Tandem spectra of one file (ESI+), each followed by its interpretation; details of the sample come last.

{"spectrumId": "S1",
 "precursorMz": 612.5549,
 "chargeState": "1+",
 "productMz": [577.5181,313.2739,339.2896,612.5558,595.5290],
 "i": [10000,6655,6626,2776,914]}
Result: Level 3: DG 16:0_18:1 | C37H70O5 | [M+NH4]+. Chain lengths come from the fragments; sn-positions and double-bond positions are open. Retention time: 479 s.
Peak formulas, by exact mass: 612.5558 C37H74NO5+ (precursor) | 595.5290 C37H71O5+ (loss of NH3) | 577.5181 C37H69O4+ (loss of H2O + NH3) | 339.2896 C21H39O3+ | 313.2739 C19H37O3+

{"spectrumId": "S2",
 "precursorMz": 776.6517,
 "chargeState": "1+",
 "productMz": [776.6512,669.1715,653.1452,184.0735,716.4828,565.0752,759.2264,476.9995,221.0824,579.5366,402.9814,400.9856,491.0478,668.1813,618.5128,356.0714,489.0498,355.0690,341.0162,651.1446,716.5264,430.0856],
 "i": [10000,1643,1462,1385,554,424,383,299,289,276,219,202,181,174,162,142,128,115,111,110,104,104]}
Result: Lipid: PC O-36:0 (C44H90NO7P, [M+H]+). Sum composition; the individual chains are not resolved. Retention time: 480 s.
Peak formulas, by exact mass: 776.6512 C44H91NO7P+ (precursor) | 579.5366 C37H71O4+ (loss of C7H20NO3P) | 184.0735 C5H15NO4P+

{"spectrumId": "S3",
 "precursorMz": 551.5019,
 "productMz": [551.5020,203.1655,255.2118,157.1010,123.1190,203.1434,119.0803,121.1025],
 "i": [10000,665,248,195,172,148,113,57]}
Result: Unknown. Retention time: 482 s.

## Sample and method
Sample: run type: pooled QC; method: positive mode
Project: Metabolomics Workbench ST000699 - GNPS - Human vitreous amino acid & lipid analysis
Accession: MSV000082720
